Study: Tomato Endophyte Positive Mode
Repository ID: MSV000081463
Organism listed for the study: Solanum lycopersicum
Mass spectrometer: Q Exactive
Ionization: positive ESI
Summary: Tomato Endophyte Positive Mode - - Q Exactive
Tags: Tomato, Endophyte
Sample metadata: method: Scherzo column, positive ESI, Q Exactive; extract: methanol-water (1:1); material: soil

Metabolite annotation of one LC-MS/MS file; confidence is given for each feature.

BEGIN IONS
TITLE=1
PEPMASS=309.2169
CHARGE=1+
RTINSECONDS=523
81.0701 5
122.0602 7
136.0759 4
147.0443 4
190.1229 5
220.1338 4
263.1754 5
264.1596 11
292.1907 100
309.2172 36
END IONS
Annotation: Level 4: C17H28N2O3 | [M+H]+.
Peak formulas, by exact mass: 81.0701 = C6H9+; 122.0602 = C7H8NO+ (C10H21NO2 lost); 136.0759 = C8H10NO+ (C9H19NO2 lost); 147.0443 = C9H7O2+ (C8H22N2O lost); 190.1229 = C12H16NO+ (C5H13NO2 lost); 220.1338 = C13H18NO2+ (C4H11NO lost); 263.1754 = C15H23N2O2+ (C2H6O lost); 264.1596 = C15H22NO3+ (C2H7N lost); 292.1907 = C17H26NO3+ (NH3 lost); 309.2172 = precursor

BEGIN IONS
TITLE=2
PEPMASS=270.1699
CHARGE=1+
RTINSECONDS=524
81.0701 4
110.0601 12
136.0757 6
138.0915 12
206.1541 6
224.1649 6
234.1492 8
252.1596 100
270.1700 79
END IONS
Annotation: Composition C14H24NO4+; not identified further. (p = 0.99).
Peak formulas, by exact mass: 81.0701 = C6H9+ (C8H15NO4 lost); 110.0601 = C6H8NO+ (C8H16O3 lost); 136.0757 = C8H10NO+ (C6H14O3 lost); 138.0915 = C8H12NO+ (C6H12O3 lost); 206.1541 = C13H20NO+ (CH2O2 + H2O lost); 224.1649 = C13H22NO2+ (CH2O2 lost); 234.1492 = C14H20NO2+ (2 H2O lost); 252.1596 = C14H22NO3+ (H2O lost); 270.1700 = precursor
Ranked candidates for C14H23NO4 [M+H]+: O=C(O)CCCCCCCC(=O)C=CC=NCCO: 0.10; not listed: 0.90

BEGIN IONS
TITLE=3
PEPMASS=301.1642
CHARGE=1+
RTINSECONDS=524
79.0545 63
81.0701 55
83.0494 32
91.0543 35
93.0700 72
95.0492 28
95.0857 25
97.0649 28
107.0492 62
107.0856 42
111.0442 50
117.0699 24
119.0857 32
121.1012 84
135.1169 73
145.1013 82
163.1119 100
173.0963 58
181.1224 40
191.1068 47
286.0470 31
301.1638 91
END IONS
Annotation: Composition C15H25O6+; not identified further. (p = 0.99).
Peak formulas, by exact mass: 79.0545 = C6H7+; 81.0701 = C6H9+; 83.0494 = C5H7O+; 91.0543 = C7H7+; 93.0700 = C7H9+; 95.0492 = C6H7O+; 95.0857 = C7H11+; 97.0649 = C6H9O+; 107.0492 = C7H7O+ (C8H18O5 lost); 107.0856 = C8H11+ (C7H14O6 lost); 111.0442 = C6H7O2+ (C9H18O4 lost); 117.0699 = C9H9+ (C6H16O6 lost); 119.0857 = C9H11+ (C6H14O6 lost); 121.1012 = C9H13+ (C6H12O6 lost); 135.1169 = C10H15+ (C5H10O6 lost); 145.1013 = C11H13+ (C4H12O6 lost); 163.1119 = C11H15O+ (C4H10O5 lost); 173.0963 = C12H13O+ (C3H12O5 lost); 181.1224 = C11H17O2+ (C4H8O4 lost); 191.1068 = C12H15O2+ (C3H10O4 lost); 301.1638 = precursor

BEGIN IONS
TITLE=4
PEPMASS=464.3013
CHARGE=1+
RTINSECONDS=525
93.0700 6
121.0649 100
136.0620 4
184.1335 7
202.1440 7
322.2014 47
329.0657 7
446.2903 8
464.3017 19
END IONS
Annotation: Composition C26H42NO6+; not identified further. (p = 0.95).
Peak formulas, by exact mass: 93.0700 = C7H9+; 121.0649 = C8H9O+; 184.1335 = C10H18NO2+; 202.1440 = C10H20NO3+; 322.2014 = C18H28NO4+ (C8H14O2 lost); 446.2903 = C26H40NO5+ (H2O lost); 464.3017 = precursor

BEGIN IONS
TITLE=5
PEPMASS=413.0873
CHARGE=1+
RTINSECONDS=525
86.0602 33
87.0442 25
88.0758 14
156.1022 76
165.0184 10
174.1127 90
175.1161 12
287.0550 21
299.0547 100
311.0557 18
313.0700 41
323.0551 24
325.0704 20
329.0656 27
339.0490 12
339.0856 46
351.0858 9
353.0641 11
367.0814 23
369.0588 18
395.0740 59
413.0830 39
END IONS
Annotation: Composition C21H17O9+; not identified further. Possibly formed in the source. (p = 0.97).
Peak formulas, by exact mass: 87.0442 = C4H7O2+; 165.0184 = C8H5O4+; 287.0550 = C15H11O6+ (C6H6O3 lost); 299.0547 = C16H11O6+ (C5H6O3 lost); 311.0557 = C17H11O6+ (C4H6O3 lost); 313.0700 = C17H13O6+ (C4H4O3 lost); 323.0551 = C18H11O6+ (C3H6O3 lost); 325.0704 = C18H13O6+ (C3H4O3 lost); 329.0656 = C17H13O7+ (C4H4O2 lost); 339.0490 = C18H11O7+ (C3H6O2 lost); 339.0856 = C19H15O6+ (C2H2O3 lost); 351.0858 = C20H15O6+ (CH2O3 lost); 367.0814 = C20H15O7+ (CH2O2 lost); 413.0830 = precursor

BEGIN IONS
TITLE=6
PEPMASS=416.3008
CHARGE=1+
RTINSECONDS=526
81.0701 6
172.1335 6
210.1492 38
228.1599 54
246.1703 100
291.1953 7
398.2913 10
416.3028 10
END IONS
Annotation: Ion C22H42NO6+, likely [M+H]+ of C22H41NO6; structure open. (p = 0.78).
Peak formulas, by exact mass: 81.0701 = C6H9+; 172.1335 = C9H18NO2+; 210.1492 = C12H20NO2+; 228.1599 = C12H22NO3+ (C10H20O3 lost); 246.1703 = C12H24NO4+ (C10H18O2 lost); 398.2913 = C22H40NO5+ (H2O lost); 416.3028 = precursor

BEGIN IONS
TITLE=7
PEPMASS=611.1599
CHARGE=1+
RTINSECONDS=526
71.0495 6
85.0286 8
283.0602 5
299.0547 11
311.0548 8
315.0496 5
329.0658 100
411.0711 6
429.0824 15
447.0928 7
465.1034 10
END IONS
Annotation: Composition C27H31O16+; not identified further. (p = 1.00).
Peak formulas, by exact mass: 71.0495 = C4H7O+; 85.0286 = C4H5O2+; 283.0602 = C16H11O5+; 299.0547 = C16H11O6+; 311.0548 = C17H11O6+; 315.0496 = C16H11O7+; 329.0658 = C17H13O7+; 429.0824 = C21H17O10+ (C6H14O6 lost); 447.0928 = C21H19O11+ (C6H12O5 lost); 465.1034 = C21H21O12+ (C6H10O4 lost)

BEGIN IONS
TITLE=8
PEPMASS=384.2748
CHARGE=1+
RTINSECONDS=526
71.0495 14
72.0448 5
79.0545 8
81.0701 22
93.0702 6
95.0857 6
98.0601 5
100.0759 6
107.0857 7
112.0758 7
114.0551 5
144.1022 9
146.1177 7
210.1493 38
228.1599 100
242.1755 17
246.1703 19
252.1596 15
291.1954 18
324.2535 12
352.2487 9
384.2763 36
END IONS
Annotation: Composition C21H38NO5+; not identified further. (p = 0.99).
Peak formulas, by exact mass: 71.0495 = C4H7O+; 72.0448 = C3H6NO+; 79.0545 = C6H7+; 81.0701 = C6H9+; 93.0702 = C7H9+; 95.0857 = C7H11+; 98.0601 = C5H8NO+; 100.0759 = C5H10NO+; 107.0857 = C8H11+; 112.0758 = C6H10NO+; 114.0551 = C5H8NO2+; 144.1022 = C7H14NO2+; 146.1177 = C7H16NO2+; 210.1493 = C12H20NO2+ (C9H18O3 lost); 228.1599 = C12H22NO3+ (C9H16O2 lost); 242.1755 = C13H24NO3+ (C8H14O2 lost); 246.1703 = C12H24NO4+ (C9H14O lost); 252.1596 = C14H22NO3+ (C7H16O2 lost); 291.1954 = C18H27O3+ (C3H11NO2 lost); 324.2535 = C19H34NO3+ (C2H4O2 lost); 352.2487 = C20H34NO4+ (CH4O lost); 384.2763 = precursor

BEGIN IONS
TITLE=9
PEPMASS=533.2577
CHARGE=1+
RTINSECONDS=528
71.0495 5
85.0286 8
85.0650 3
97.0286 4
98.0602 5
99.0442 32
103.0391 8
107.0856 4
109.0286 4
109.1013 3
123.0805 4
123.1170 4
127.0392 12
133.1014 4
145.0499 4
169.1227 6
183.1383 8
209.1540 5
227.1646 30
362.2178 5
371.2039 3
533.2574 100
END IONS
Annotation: Composition C25H41O12+; not identified further. (p = 0.99).
Peak formulas, by exact mass: 71.0495 = C4H7O+; 85.0286 = C4H5O2+; 85.0650 = C5H9O+; 97.0286 = C5H5O2+; 99.0442 = C5H7O2+; 103.0391 = C4H7O3+; 107.0856 = C8H11+; 109.0286 = C6H5O2+; 109.1013 = C8H13+; 123.0805 = C8H11O+; 123.1170 = C9H15+; 127.0392 = C6H7O3+; 133.1014 = C10H13+; 145.0499 = C6H9O4+; 169.1227 = C10H17O2+; 183.1383 = C11H19O2+; 209.1540 = C13H21O2+; 227.1646 = C13H23O3+; 533.2574 = precursor

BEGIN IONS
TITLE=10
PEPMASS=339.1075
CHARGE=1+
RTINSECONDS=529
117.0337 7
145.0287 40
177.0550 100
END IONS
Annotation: Composition C16H19O8+; not identified further. (p = 1.00).
Peak formulas, by exact mass: 117.0337 = C8H5O+; 145.0287 = C9H5O2+ (C7H14O6 lost); 177.0550 = C10H9O3+ (C6H10O5 lost)

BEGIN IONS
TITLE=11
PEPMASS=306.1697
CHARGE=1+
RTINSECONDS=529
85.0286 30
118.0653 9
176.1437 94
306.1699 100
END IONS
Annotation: Composition C17H24NO4+; not identified further. (p = 0.99).
Peak formulas, by exact mass: 85.0286 = C4H5O2+; 118.0653 = C8H8N+ (C9H16O4 lost); 176.1437 = C12H18N+ (C5H6O4 lost); 306.1699 = precursor

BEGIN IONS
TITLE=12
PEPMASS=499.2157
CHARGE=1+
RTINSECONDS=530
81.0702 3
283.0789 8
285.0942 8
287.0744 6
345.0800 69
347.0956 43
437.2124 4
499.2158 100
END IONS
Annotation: Ion C22H36NaO11+, likely [M+Na]+ of C22H36O11; structure open. (p = 0.97).
Peak formulas, by exact mass: 81.0702 = C6H9+; 283.0789 = C11H16NaO7+; 285.0942 = C11H18NaO7+; 287.0744 = C10H16NaO8+; 345.0800 = C12H18NaO10+ (C10H18O lost); 347.0956 = C12H20NaO10+ (C10H16O lost); 499.2158 = precursor
Ranked candidates for C22H36O11 [M+Na]+: C=CC(C)(CCC=C(C)CO)OC1OC(COC(=O)CC(C)(O)CC(=O)O)C(O)C(O)C1O (in silico): 0.14; not listed: 0.86

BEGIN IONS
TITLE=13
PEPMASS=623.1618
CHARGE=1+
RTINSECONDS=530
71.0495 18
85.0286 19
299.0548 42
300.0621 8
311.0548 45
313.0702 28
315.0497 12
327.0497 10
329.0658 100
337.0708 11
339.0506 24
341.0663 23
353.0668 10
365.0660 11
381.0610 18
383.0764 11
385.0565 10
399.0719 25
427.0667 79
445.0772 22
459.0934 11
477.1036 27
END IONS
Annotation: Ion C28H31O16+, likely [M+H]+ of C28H30O16; structure open. (p = 1.00).
Peak formulas, by exact mass: 71.0495 = C4H7O+; 85.0286 = C4H5O2+; 299.0548 = C16H11O6+; 311.0548 = C17H11O6+; 313.0702 = C17H13O6+; 315.0497 = C16H11O7+; 327.0497 = C17H11O7+; 329.0658 = C17H13O7+; 337.0708 = C19H13O6+; 339.0506 = C18H11O7+; 341.0663 = C18H13O7+; 353.0668 = C19H13O7+; 365.0660 = C20H13O7+; 381.0610 = C20H13O8+; 383.0764 = C20H15O8+; 385.0565 = C19H13O9+; 399.0719 = C20H15O9+; 427.0667 = C21H15O10+ (C7H16O6 lost); 445.0772 = C21H17O11+ (C7H14O5 lost); 459.0934 = C22H19O11+ (C6H12O5 lost); 477.1036 = C22H21O12+ (C6H10O4 lost)

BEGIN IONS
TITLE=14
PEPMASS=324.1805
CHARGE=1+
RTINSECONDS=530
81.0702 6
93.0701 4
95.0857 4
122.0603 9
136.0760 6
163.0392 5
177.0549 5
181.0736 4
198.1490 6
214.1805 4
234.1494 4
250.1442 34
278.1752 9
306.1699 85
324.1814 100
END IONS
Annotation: Ion C17H26NO5+, likely [M+H]+ of C17H25NO5; structure open. (p = 0.75).
Peak formulas, by exact mass: 81.0702 = C6H9+; 93.0701 = C7H9+; 95.0857 = C7H11+; 122.0603 = C7H8NO+; 136.0760 = C8H10NO+ (C9H16O4 lost); 163.0392 = C9H7O3+ (C8H19NO2 lost); 177.0549 = C10H9O3+ (C7H17NO2 lost); 198.1490 = C11H20NO2+ (C6H6O3 lost); 234.1494 = C14H20NO2+ (C3H6O3 lost); 250.1442 = C14H20NO3+ (C3H6O2 lost); 278.1752 = C16H24NO3+ (CH2O2 lost); 306.1699 = C17H24NO4+ (H2O lost); 324.1814 = precursor

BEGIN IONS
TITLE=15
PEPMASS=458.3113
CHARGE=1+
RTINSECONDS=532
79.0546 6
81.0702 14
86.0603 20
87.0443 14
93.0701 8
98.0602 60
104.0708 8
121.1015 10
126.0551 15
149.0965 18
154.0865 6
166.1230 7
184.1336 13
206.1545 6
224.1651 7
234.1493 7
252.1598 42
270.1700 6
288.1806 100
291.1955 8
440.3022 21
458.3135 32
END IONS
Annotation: Composition C24H44NO7+; not identified further. (p = 0.95).
Peak formulas, by exact mass: 79.0546 = C6H7+; 81.0702 = C6H9+; 86.0603 = C4H8NO+; 87.0443 = C4H7O2+; 93.0701 = C7H9+; 98.0602 = C5H8NO+; 104.0708 = C4H10NO2+; 121.1015 = C9H13+; 126.0551 = C6H8NO2+; 149.0965 = C10H13O+; 154.0865 = C8H12NO2+; 166.1230 = C10H16NO+; 184.1336 = C10H18NO2+; 206.1545 = C13H20NO+; 224.1651 = C13H22NO2+; 234.1493 = C14H20NO2+; 252.1598 = C14H22NO3+; 270.1700 = C14H24NO4+ (C10H20O3 lost); 288.1806 = C14H26NO5+ (C10H18O2 lost); 440.3022 = C24H42NO6+ (H2O lost); 458.3135 = precursor

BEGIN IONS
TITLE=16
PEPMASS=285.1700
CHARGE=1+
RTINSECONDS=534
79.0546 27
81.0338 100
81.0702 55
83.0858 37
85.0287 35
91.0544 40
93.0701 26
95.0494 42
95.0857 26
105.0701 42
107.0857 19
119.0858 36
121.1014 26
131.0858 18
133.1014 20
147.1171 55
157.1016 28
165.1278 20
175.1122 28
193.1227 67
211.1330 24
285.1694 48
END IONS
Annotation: Composition C15H25O5+; not identified further. (p = 1.00).
Peak formulas, by exact mass: 79.0546 = C6H7+; 81.0338 = C5H5O+; 81.0702 = C6H9+; 83.0858 = C6H11+; 85.0287 = C4H5O2+; 91.0544 = C7H7+ (C8H18O5 lost); 93.0701 = C7H9+ (C8H16O5 lost); 95.0494 = C6H7O+ (C9H18O4 lost); 95.0857 = C7H11+ (C8H14O5 lost); 105.0701 = C8H9+ (C7H16O5 lost); 107.0857 = C8H11+ (C7H14O5 lost); 119.0858 = C9H11+ (C6H14O5 lost); 121.1014 = C9H13+ (C6H12O5 lost); 131.0858 = C10H11+ (C5H14O5 lost); 133.1014 = C10H13+ (C5H12O5 lost); 147.1171 = C11H15+ (C4H10O5 lost); 157.1016 = C12H13+ (C3H12O5 lost); 165.1278 = C11H17O+ (C4H8O4 lost); 175.1122 = C12H15O+ (C3H10O4 lost); 193.1227 = C12H17O2+ (C3H8O3 lost); 211.1330 = C12H19O3+ (C3H6O2 lost); 285.1694 = precursor

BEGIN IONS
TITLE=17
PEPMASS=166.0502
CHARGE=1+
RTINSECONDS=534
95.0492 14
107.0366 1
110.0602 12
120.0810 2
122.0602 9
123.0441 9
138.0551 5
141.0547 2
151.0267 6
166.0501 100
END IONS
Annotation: Neutral formula C8H7NO3 ([M+H]+); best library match Coixol, SMILES COc1ccc2[nH]c(=O)oc2c1.
Peak formulas, by exact mass: 95.0492 = C6H7O+ (C2HNO2 lost); 110.0602 = C6H8NO+ (C2O2 lost); 122.0602 = C7H8NO+ (CO2 lost); 123.0441 = C7H7O2+ (HNCO lost); 138.0551 = C7H8NO2+ (CO lost); 151.0267 = C7H5NO3+•; 166.0501 = precursor

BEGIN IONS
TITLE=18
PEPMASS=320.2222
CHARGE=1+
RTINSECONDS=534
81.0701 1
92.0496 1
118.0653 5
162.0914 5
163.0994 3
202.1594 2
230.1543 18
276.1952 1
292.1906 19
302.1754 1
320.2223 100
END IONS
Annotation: Composition C19H30NO3+; not identified further. (p = 1.00).
Peak formulas, by exact mass: 81.0701 = C6H9+; 92.0496 = C6H6N+; 118.0653 = C8H8N+; 162.0914 = C10H12NO+ (C9H18O2 lost); 163.0994 = C10H13NO+•; 202.1594 = C14H20N+ (C5H10O3 lost); 230.1543 = C15H20NO+ (C4H10O2 lost); 276.1952 = C17H26NO2+ (C2H4O lost); 292.1906 = C17H26NO3+ (C2H4 lost); 320.2223 = precursor

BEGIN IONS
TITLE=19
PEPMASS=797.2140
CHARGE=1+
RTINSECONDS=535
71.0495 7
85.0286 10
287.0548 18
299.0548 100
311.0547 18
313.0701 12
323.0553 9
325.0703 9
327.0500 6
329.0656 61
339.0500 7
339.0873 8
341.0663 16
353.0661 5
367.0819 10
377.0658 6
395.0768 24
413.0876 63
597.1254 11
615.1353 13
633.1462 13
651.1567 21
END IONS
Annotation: Ion C35H41O21+, likely [M+H]+ of C35H40O21; structure open. (p = 0.96).
Peak formulas, by exact mass: 71.0495 = C4H7O+; 85.0286 = C4H5O2+; 287.0548 = C15H11O6+; 299.0548 = C16H11O6+; 311.0547 = C17H11O6+; 313.0701 = C17H13O6+; 323.0553 = C18H11O6+; 325.0703 = C18H13O6+; 327.0500 = C17H11O7+; 329.0656 = C17H13O7+; 339.0500 = C18H11O7+; 339.0873 = C19H15O6+; 341.0663 = C18H13O7+; 353.0661 = C19H13O7+; 367.0819 = C20H15O7+; 377.0658 = C21H13O7+; 395.0768 = C21H15O8+; 413.0876 = C21H17O9+; 615.1353 = C29H27O15+ (C6H14O6 lost); 633.1462 = C29H29O16+ (C6H12O5 lost); 651.1567 = C29H31O17+ (C6H10O4 lost)

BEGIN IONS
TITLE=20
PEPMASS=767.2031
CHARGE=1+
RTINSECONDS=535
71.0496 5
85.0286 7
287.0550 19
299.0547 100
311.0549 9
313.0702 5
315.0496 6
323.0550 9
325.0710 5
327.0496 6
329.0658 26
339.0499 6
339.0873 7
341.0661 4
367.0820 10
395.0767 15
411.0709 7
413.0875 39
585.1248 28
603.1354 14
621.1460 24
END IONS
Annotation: Ion C34H39O20+, likely [M+H]+ of C34H38O20; structure open. (p = 0.94).
Peak formulas, by exact mass: 71.0496 = C4H7O+; 85.0286 = C4H5O2+; 287.0550 = C15H11O6+; 299.0547 = C16H11O6+; 311.0549 = C17H11O6+; 313.0702 = C17H13O6+; 315.0496 = C16H11O7+; 323.0550 = C18H11O6+; 325.0710 = C18H13O6+; 327.0496 = C17H11O7+; 329.0658 = C17H13O7+; 339.0499 = C18H11O7+; 339.0873 = C19H15O6+; 341.0661 = C18H13O7+; 367.0820 = C20H15O7+; 395.0767 = C21H15O8+; 411.0709 = C21H15O9+; 413.0875 = C21H17O9+; 585.1248 = C28H25O14+ (C6H14O6 lost); 603.1354 = C28H27O15+ (C6H12O5 lost); 621.1460 = C28H29O16+ (C6H10O4 lost)
